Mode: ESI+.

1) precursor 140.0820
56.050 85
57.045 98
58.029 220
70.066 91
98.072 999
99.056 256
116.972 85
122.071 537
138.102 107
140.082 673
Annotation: Ion formula C6H10N3O+; adduct and structure open. Estimated probability 0.99. RT 277 s.
Assigned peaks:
56.050 C3H6N+
57.045 C2H5N2+
58.029 C2H4NO+
70.066 C4H8N+
98.072 C4H8N3+
99.056 C4H7N2O+
122.071 C6H8N3+
140.082 precursor

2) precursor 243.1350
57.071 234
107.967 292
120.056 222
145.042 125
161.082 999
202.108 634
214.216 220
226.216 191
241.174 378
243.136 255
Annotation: Ion formula C12H15N6+; adduct and structure open. Another ion of the same compound would help confirm this. Estimated probability 0.97. RT 289 s.
Assigned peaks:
57.071 C4H9+
120.056 C6H6N3+
161.082 C8H9N4+
202.108 C10H12N5+
243.136 precursor

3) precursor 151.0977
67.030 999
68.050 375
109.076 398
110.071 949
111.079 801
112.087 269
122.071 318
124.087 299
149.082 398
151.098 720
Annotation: Ion formula C7H11N4+; adduct and structure open. Estimated probability 0.91. RT 281 s.
Assigned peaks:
67.030 C3H3N2+
68.050 C4H6N+
109.076 C6H9N2+
110.071 C5H8N3+
112.087 C5H10N3+
122.071 C6H8N3+
124.087 C6H10N3+
151.098 precursor

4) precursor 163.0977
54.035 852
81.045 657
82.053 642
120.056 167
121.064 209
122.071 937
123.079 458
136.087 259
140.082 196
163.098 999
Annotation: Ion formula C8H11N4+; adduct and structure open. Estimated probability 1.00. RT 280 s.
Assigned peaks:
54.035 C3H4N+
81.045 C4H5N2+
120.056 C6H6N3+
121.064 C6H7N3+•
122.071 C6H8N3+
123.079 C6H9N3+•
136.087 C7H10N3+
163.098 precursor

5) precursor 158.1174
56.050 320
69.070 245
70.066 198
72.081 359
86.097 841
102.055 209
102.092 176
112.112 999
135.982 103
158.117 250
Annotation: Ion C8H16NO2+, likely [M+H]+ of C8H15NO2; structure open. Estimated probability 0.85. RT 260 s.
Assigned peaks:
56.050 C3H6N+
69.070 C5H9+
70.066 C4H8N+
72.081 C4H10N+
86.097 C5H12N+
102.055 C4H8NO2+
102.092 C5H12NO+
112.112 C7H14N+
158.117 precursor
Candidates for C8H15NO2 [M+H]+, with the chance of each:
0.13 2-(ethenylamino)-4-methylpentanoic acid, C=CNC(CC(C)C)C(=O)O
0.04 2-methyl-4-(2-methylpropyl)-1,3-oxazolidin-5-one, CC(C)CC1NC(C)OC1=O
0.83 not listed

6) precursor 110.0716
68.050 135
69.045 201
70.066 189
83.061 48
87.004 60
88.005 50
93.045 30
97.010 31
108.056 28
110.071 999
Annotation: Ion formula C5H8N3+; adduct and structure open. Estimated probability 1.00. RT 283 s.
Assigned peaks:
68.050 C4H6N+
69.045 C3H5N2+
70.066 C4H8N+
83.061 C4H7N2+
93.045 C5H5N2+

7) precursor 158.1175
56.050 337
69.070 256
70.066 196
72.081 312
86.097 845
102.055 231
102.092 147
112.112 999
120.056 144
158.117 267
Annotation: Ion C8H16NO2+, likely [M+H]+ of C8H15NO2; structure open. Estimated probability 0.85. RT 271 s.
Assigned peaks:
56.050 C3H6N+
69.070 C5H9+
70.066 C4H8N+
72.081 C4H10N+
86.097 C5H12N+
102.055 C4H8NO2+
102.092 C5H12NO+
112.112 C7H14N+
158.117 precursor
Candidates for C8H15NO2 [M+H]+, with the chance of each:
0.13 2-(ethenylamino)-4-methylpentanoic acid, C=CNC(CC(C)C)C(=O)O
0.04 2-methyl-4-(2-methylpropyl)-1,3-oxazolidin-5-one, CC(C)CC1NC(C)OC1=O
0.83 not listed

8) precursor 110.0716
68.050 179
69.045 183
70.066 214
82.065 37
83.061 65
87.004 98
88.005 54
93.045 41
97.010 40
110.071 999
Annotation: Ion formula C5H8N3+; adduct and structure open. Estimated probability 1.00. RT 273 s.
Assigned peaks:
68.050 C4H6N+
69.045 C3H5N2+
70.066 C4H8N+
83.061 C4H7N2+
93.045 C5H5N2+
110.071 precursor

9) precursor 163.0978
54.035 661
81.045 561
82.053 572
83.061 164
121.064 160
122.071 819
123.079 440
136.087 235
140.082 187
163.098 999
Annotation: Ion formula C8H11N4+; adduct and structure open. Estimated probability 1.00. RT 270 s.
Assigned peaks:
54.035 C3H4N+
81.045 C4H5N2+
83.061 C4H7N2+
121.064 C6H7N3+•
122.071 C6H8N3+
123.079 C6H9N3+•
136.087 C7H10N3+
163.098 precursor

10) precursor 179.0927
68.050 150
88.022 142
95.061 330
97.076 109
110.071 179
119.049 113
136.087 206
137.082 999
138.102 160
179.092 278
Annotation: Ion formula C8H11N4O+; adduct and structure open. Estimated probability 0.97. RT 263 s.
Assigned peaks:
68.050 C4H6N+
95.061 C5H7N2+
97.076 C5H9N2+
110.071 C5H8N3+
136.087 C7H10N3+
137.082 C6H9N4+
179.092 precursor

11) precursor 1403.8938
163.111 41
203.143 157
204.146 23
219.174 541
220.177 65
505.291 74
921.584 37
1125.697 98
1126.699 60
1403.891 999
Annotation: No confident match or formula. RT 292 s.

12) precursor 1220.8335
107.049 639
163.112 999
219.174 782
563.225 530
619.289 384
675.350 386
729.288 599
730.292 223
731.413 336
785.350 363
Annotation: Unassigned. RT 267 s.

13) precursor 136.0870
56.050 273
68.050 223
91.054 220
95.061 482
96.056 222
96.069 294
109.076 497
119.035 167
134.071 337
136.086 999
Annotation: Ion formula C7H10N3+; adduct and structure open. Estimated probability 0.97. RT 276 s.
Assigned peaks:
56.050 C3H6N+
68.050 C4H6N+
95.061 C5H7N2+
96.056 C4H6N3+
109.076 C6H9N2+
136.086 precursor

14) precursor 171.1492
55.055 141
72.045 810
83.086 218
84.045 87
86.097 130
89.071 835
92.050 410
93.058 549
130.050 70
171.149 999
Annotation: Ion C9H19N2O+, likely [M+H]+ of C9H18N2O; structure open. Estimated probability 0.90. RT 286 s.
Assigned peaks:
55.055 C4H7+
72.045 C3H6NO+
83.086 C6H11+
84.045 C4H6NO+
86.097 C5H12N+
89.071 C3H9N2O+
92.050 C6H6N+
93.058 C6H7N+•
171.149 precursor
Candidates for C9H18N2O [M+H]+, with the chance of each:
0.36 3-Cyclohexyl-1,1-dimethylurea, CN(C)C(=O)NC1CCCCC1
0.64 not listed

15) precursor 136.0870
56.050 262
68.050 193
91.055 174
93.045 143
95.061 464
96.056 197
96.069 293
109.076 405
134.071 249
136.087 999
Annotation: Ion formula C7H10N3+; adduct and structure open. Estimated probability 1.00. RT 265 s.
Assigned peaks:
56.050 C3H6N+
68.050 C4H6N+
93.045 C5H5N2+
95.061 C5H7N2+
96.056 C4H6N3+
109.076 C6H9N2+
136.087 precursor

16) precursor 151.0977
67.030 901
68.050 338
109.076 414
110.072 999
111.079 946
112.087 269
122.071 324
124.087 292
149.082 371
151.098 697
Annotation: Ion formula C7H11N4+; adduct and structure open. Estimated probability 0.91. RT 270 s.
Assigned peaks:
67.030 C3H3N2+
68.050 C4H6N+
109.076 C6H9N2+
110.072 C5H8N3+
112.087 C5H10N3+
122.071 C6H8N3+
124.087 C6H10N3+
151.098 precursor

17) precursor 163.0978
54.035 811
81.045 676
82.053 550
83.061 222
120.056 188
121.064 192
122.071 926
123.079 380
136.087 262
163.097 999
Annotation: Ion formula C8H11N4+; adduct and structure open. Estimated probability 1.00. RT 291 s.
Assigned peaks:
54.035 C3H4N+
81.045 C4H5N2+
83.061 C4H7N2+
120.056 C6H6N3+
121.064 C6H7N3+•
122.071 C6H8N3+
123.079 C6H9N3+•
136.087 C7H10N3+
163.097 precursor

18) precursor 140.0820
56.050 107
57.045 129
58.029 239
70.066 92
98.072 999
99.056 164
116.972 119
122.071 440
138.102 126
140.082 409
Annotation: Ion formula C6H10N3O+; adduct and structure open. Estimated probability 0.99. RT 288 s.
Assigned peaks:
56.050 C3H6N+
57.045 C2H5N2+
58.029 C2H4NO+
70.066 C4H8N+
98.072 C4H8N3+
99.056 C4H7N2O+
122.071 C6H8N3+
140.082 precursor

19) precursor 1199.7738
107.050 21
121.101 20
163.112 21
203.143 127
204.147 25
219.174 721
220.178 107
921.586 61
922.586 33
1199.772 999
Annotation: [M+Na]+ of C73H108O12: Antioxidant 1010, CC(C)(C)c1cc(CCC(=O)OCC(COC(=O)CCc2cc(C(C)(C)C)c(O)c(C(C)(C)C)c2)(COC(=O)CCc2cc(C(C)(C)C)c(O)c(C(C)(C)C)c2)COC(=O)CCc2cc(C(C)(C)C)c(O)c(C(C)(C)C)c2)cc(C(C)(C)C)c1O. Estimated probability 0.95. RT 285 s.
Assigned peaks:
203.143 C14H19O+
219.174 C15H23O+ (piece *Cc1cc(C(C)(C)C)c(O)c(C(C)(C)C)c1)
1199.772 precursor
Candidates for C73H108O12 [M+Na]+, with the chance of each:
0.95 Antioxidant 1010, CC(C)(C)c1cc(CCC(=O)OCC(COC(=O)CCc2cc(C(C)(C)C)c(O)c(C(C)(C)C)c2)(COC(=O)CCc2cc(C(C)(C)C)c(O)c(C(C)(C)C)c2)COC(=O)CCc2cc(C(C)(C)C)c(O)c(C(C)(C)C)c2)cc(C(C)(C)C)c1O
0.05 not listed

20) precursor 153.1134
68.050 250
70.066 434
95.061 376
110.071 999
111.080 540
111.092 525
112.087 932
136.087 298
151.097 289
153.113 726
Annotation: Ion formula C7H13N4+; adduct and structure open. Estimated probability 0.98. RT 269 s.
Assigned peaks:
68.050 C4H6N+
70.066 C4H8N+
95.061 C5H7N2+
110.071 C5H8N3+
111.092 C6H11N2+
112.087 C5H10N3+
136.087 C7H10N3+
153.113 precursor

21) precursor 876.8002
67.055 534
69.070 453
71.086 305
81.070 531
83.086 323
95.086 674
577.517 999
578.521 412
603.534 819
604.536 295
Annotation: Lipid: TG 52:2 (C55H102O6, [M+NH4]+). RT 260 s.
Assigned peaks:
67.055 C5H7+
69.070 C5H9+
71.086 C5H11+
81.070 C6H9+
83.086 C6H11+
95.086 C7H11+
577.517 C37H69O4+
603.534 C39H71O4+

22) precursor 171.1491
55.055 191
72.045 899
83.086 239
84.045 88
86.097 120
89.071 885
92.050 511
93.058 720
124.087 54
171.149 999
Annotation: Ion C9H19N2O+, likely [M+H]+ of C9H18N2O; structure open. Estimated probability 0.90. RT 265 s.
Assigned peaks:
55.055 C4H7+
72.045 C3H6NO+
83.086 C6H11+
84.045 C4H6NO+
86.097 C5H12N+
89.071 C3H9N2O+
92.050 C6H6N+
93.058 C6H7N+•
171.149 precursor
Candidates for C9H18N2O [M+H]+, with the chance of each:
0.36 3-Cyclohexyl-1,1-dimethylurea, CN(C)C(=O)NC1CCCCC1
0.64 not listed

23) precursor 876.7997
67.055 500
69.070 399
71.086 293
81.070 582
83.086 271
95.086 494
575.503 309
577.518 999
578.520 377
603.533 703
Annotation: Lipid: TG 52:2 (C55H102O6, [M+NH4]+). RT 279 s.
Assigned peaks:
67.055 C5H7+
69.070 C5H9+
71.086 C5H11+
81.070 C6H9+
83.086 C6H11+
95.086 C7H11+
575.503 C37H67O4+
577.518 C37H69O4+
603.533 C39H71O4+

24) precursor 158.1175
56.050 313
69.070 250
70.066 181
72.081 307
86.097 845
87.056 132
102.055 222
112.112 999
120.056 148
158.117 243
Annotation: Ion C8H16NO2+, likely [M+H]+ of C8H15NO2; structure open. Estimated probability 0.85. RT 282 s.
Assigned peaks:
56.050 C3H6N+
69.070 C5H9+
70.066 C4H8N+
72.081 C4H10N+
86.097 C5H12N+
102.055 C4H8NO2+
112.112 C7H14N+
158.117 precursor
Candidates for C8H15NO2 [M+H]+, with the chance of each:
0.13 2-(ethenylamino)-4-methylpentanoic acid, C=CNC(CC(C)C)C(=O)O
0.04 2-methyl-4-(2-methylpropyl)-1,3-oxazolidin-5-one, CC(C)CC1NC(C)OC1=O
0.83 not listed

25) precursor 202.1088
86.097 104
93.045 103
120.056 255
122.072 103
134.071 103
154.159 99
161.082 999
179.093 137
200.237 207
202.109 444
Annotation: Ion formula C10H12N5+; adduct and structure open. Estimated probability 0.99. RT 290 s.
Assigned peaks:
93.045 C5H5N2+
120.056 C6H6N3+
122.072 C6H8N3+
134.071 C7H8N3+
161.082 C8H9N4+
202.109 precursor

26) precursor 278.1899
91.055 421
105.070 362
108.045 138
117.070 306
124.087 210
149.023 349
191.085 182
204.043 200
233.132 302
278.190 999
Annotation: Ion formula C20H24N+; adduct and structure open. Class: Dibenzocycloheptenes. Estimated probability 1.00. RT 261 s.
Assigned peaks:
91.055 C7H7+
105.070 C8H9+
117.070 C9H9+
191.085 C15H11+
233.132 C18H17+
278.190 precursor

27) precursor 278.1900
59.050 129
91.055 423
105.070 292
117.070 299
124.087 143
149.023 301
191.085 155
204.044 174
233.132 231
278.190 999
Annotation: Ion formula C20H24N+; adduct and structure open. Class: Dibenzocycloheptenes. Estimated probability 1.00. RT 283 s.
Assigned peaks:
91.055 C7H7+
105.070 C8H9+
117.070 C9H9+
191.085 C15H11+
233.132 C18H17+
278.190 precursor

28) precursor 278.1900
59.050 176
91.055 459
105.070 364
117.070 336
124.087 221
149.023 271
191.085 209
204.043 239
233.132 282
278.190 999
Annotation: Ion formula C20H24N+; adduct and structure open. Class: Dibenzocycloheptenes. Estimated probability 1.00. RT 272 s.
Assigned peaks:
91.055 C7H7+
105.070 C8H9+
117.070 C9H9+
191.085 C15H11+
233.132 C18H17+
278.190 precursor

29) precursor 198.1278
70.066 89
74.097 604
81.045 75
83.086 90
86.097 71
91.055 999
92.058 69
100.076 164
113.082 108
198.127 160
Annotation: Ion formula C14H16N+; adduct and structure open. Estimated probability 1.00. RT 291 s.
Assigned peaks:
70.066 C4H8N+
83.086 C6H11+
91.055 C7H7+
198.127 precursor

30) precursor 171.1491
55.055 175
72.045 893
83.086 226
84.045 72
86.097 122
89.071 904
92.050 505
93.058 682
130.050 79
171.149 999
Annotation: Ion C9H19N2O+, likely [M+H]+ of C9H18N2O; structure open. Estimated probability 0.90. RT 276 s.
Assigned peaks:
55.055 C4H7+
72.045 C3H6NO+
83.086 C6H11+
84.045 C4H6NO+
86.097 C5H12N+
89.071 C3H9N2O+
92.050 C6H6N+
93.058 C6H7N+•
171.149 precursor
Candidates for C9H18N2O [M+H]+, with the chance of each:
0.36 3-Cyclohexyl-1,1-dimethylurea, CN(C)C(=O)NC1CCCCC1
0.64 not listed

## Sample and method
Mass spectrometer: Q Exactive Plus
Study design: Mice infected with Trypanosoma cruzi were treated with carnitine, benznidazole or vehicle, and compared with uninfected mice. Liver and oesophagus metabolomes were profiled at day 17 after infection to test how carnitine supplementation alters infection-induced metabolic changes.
Run type: blank
Method: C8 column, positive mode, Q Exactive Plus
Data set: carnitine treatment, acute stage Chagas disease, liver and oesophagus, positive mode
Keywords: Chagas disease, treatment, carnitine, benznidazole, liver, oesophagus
